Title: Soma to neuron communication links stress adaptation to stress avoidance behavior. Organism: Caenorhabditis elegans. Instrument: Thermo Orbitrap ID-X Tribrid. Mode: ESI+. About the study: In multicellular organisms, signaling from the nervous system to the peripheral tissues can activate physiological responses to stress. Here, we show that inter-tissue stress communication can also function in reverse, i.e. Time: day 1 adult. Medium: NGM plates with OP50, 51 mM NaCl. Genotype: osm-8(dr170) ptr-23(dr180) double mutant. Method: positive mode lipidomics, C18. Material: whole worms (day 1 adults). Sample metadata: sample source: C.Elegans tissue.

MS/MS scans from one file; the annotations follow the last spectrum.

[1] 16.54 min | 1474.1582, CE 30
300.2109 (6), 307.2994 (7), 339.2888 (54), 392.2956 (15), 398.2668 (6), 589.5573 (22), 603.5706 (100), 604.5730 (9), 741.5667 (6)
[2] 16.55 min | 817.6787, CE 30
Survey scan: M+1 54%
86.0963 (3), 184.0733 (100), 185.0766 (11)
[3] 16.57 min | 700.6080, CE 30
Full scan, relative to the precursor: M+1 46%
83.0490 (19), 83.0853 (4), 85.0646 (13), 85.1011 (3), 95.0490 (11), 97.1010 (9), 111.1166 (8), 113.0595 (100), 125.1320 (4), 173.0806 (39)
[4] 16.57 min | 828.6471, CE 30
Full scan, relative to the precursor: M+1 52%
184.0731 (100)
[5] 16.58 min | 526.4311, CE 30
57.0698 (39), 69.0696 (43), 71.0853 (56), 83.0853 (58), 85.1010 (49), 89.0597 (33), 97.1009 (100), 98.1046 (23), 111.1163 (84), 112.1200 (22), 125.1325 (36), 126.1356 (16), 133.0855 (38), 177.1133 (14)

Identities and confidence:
1 (1474.1582): Not annotated.
2 (817.6787): Ion formula C46H94N2O7P+; adduct and structure open. Another ion of the same compound would help confirm this.
Peaks: 184.0733 C5H15NO4P+
3 (700.6080): Ion formula C41H82NO7+; adduct and structure open.
Peaks: 173.0806 C8H13O4+; 125.1320 C9H17+; 113.0595 C6H9O2+; 111.1166 C8H15+; 97.1010 C7H13+; 95.0490 C6H7O+; 85.0646 C5H9O+; 83.0853 C6H11+; 83.0490 C5H7O+
4 (828.6471): Ion formula probably C47H91NO8P+.
Peaks: 184.0731 C5H15NO4P+
5 (526.4311): Likely formula C27H56O8 ([M+NH4]+, ion C27H60NO8+).
Structure candidates for C27H56O8 [M+NH4]+, most likely first: CCCCCCCCCCCCCOCCOCCOCCOCCOCCOCCOCCO (0.18); CC(C)CCCCCCCCCCOCCOCCOCCOCCOCCOCCOCCO (0.14); other (0.68)
Peaks: 125.1325 C9H17+; 111.1163 C8H15+; 97.1009 C7H13+; 85.1010 C6H13+; 83.0853 C6H11+; 71.0853 C5H11+; 69.0696 C5H9+; 57.0698 C4H9+
